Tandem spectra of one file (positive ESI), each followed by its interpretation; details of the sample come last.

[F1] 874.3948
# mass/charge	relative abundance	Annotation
874.3971	288	C36H60N9O14S+ (precursor)
743.2966	130	C30H47N8O12S+
726.2556	63	C32H44N3O14S+
672.2787	65
660.2989	81
650.2832	107
645.2209	65
626.2769	65
545.2773	102
498.2262	64
433.1699	75
416.2417	95
415.2375	219
414.2870	79
414.2341	999
414.1825	75
397.2066	185
385.1712	100
354.2220	63
351.2004	61
331.1268	90
330.1295	644
327.1680	97
326.1628	57
301.1518	97
284.1412	103
283.1388	628
266.1126	63
229.1355	82
215.1021	63
213.0978	73
212.1040	387
186.0843	97
184.1101	60	C13H14N+
167.0811	90
160.0036	58
-> C36H60N9O14S+; most likely C36H59N9O14S as [M+H]+. No structure assigned. Class: Carboxylic acids and derivatives. tR 239 s.

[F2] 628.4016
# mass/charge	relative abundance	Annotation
628.4021	210	C29H54N7O8+ (precursor)
498.3084	230
497.3076	407
480.2836	156
470.3108	148
469.3121	346
452.2870	204
399.2390	229	C21H35O7+
398.2388	409	C18H32N5O5+
385.2198	206
384.2228	329	C17H30N5O5+
381.2113	100	C18H29N4O5+
370.2451	203
356.2293	251
353.2189	256	C17H29N4O4+
339.2027	262
295.1403	101
285.1546	413
284.1965	205	C14H26N3O3+
281.2237	96
279.1687	133	C15H23N2O3+
271.1391	464
243.1443	269	C10H19N4O3+
231.1712	130	C11H23N2O3+
228.1794	92
227.1742	707	C12H23N2O2+
226.1181	328	C10H16N3O3+
214.1181	117	C9H16N3O3+
199.1790	999	C11H23N2O+
186.1239	238	C8H16N3O2+
183.1112	130	C9H15N2O2+
173.0733	96
172.0704	683	C6H10N3O3+
169.0957	114	C8H13N2O2+
159.0937	110
120.0806	99	C8H10N+
-> C29H54N7O8+; most likely C29H53N7O8 as [M+H]+. No structure assigned. tR 278 s.

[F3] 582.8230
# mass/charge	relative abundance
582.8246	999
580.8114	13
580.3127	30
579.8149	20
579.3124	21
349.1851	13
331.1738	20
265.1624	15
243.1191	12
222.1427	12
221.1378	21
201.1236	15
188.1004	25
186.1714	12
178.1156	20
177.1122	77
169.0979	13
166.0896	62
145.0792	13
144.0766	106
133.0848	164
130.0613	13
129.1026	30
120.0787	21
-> No annotation. tR 296 s.

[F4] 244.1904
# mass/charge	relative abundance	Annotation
226.1817	241
208.1652	195
198.1847	400	C12H24NO+
182.1618	113
181.1736	198
181.1570	244	C12H21O+
180.1740	999	C12H22N+
174.1373	145
173.1326	374	C13H17+
164.1489	148
163.1483	635	C12H19+
163.1088	115
156.1736	179	C10H22N+
154.1569	112
147.1169	128	C11H15+
145.0999	102	C11H13+
138.1248	165
135.1175	179	C10H15+
131.0844	145	C10H11+
128.1059	111	C7H14NO+
125.0959	211	C8H13O+
124.1116	226	C8H14N+
123.0799	138	C8H11O+
122.0918	98
121.0996	488	C9H13+
114.1262	148	C7H16N+
114.0910	123	C6H12NO+
111.0831	132
110.0976	117
109.1039	131
107.0846	464	C8H11+
105.0689	232	C8H9+
98.1049	107
97.0636	127	C6H9O+
95.0838	150
93.0692	127	C7H9+
-> C13H26NO3+; most likely C13H25NO3 as [M+H]+. No structure assigned. Class: Fatty Acyls. tR 362 s.
Candidates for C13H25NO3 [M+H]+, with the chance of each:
- 13-amino-13-oxotridecanoic acid, NC(=O)CCCCCCCCCCCC(=O)O (in silico), p=0.18
- 12-(methylamino)-12-oxododecanoic acid, CNC(=O)CCCCCCCCCCC(=O)O, p=0.03
- none of these, p=0.79

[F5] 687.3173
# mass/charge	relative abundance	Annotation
687.3165	243	C34H40FN10O5+ (precursor)
581.2879	278
569.3049	221
494.2386	237
310.1747	224
287.1444	209
284.1344	263
277.0887	245
262.1152	238
245.0899	450
235.7824	423
221.1349	279	C6H17N6O3+
210.1123	445
207.7845	223
205.0878	205
199.0933	220
190.1192	218
188.0996	254
188.0679	334
185.0888	204
177.1080	999
168.1045	390
166.0872	699	C6H13FNO3+
166.0628	198
159.0864	336	C5H11N4O2+
155.0915	361	C6H11N4O+
146.0902	199
144.0724	794
137.0597	230
133.0827	976
129.0990	270
124.0794	210
120.0776	265
110.0685	220
104.0500	392
102.0632	290
-> Formula C34H39FN10O5 ([M+H]+), rings plus double bonds: 20. No structure assigned. tR 386 s.

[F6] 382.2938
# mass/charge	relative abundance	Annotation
348.2635	437
347.2587	965	C22H35O3+
330.2493	326
329.2455	999	C22H33O2+
320.2611	248
319.2615	692	C21H35O2+
311.2367	230	C22H31O+
301.2521	424	C21H33O+
237.1883	147
209.1663	145
193.1202	167	C12H17O2+
189.1630	191	C14H21+
187.1494	152
185.1297	147
181.1169	155
175.1495	143
174.1352	162
173.1292	182
171.1126	164
159.1160	327	C12H15+
149.1310	181	C11H17+
149.0979	179
147.1164	186	C11H15+
145.0986	149
135.1145	668
133.0990	294
131.0848	172	C10H11+
129.0669	164
123.1162	211	C9H15+
121.1012	309	C9H13+
119.0837	162
117.0666	152
107.0856	331	C8H11+
93.0699	204	C7H9+
91.0532	238	C7H7+
82.9731	143
-> Ion formula C22H40NO4+; adduct and structure open. tR 489 s.

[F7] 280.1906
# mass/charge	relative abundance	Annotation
280.1916	376	C16H26NO3+ (precursor)
265.1701	25
264.1256	29
251.1512	78
250.1405	36
226.1334	28
225.1324	175
224.1284	999	C12H18NO3+
223.2522	26
197.0124	27
196.0880	70
195.0869	235
194.0806	56	C10H12NO3+
186.9332	25
182.1218	38
180.0620	26
178.1208	77	C11H16NO+
166.0865	25
165.0873	47
154.1306	29
152.1064	94	C9H14NO+
151.0972	37
151.0410	39
150.0911	199	C9H12NO+
149.0503	28
149.0211	183
148.0819	54
145.0194	25
143.0109	25
141.8201	26
137.0907	25
136.9331	29
136.1097	42
136.0751	25
109.1009	68	C8H13+
105.0716	25
-> C16H26NO3+; most likely C16H25NO3 as [M+H]+. No structure assigned. tR 516 s.

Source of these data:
Sample origin: Homo sapiens
Instrument: maXis
Material: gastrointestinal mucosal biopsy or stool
Method: aqueous extract, maXis
Dataset: Human dataset
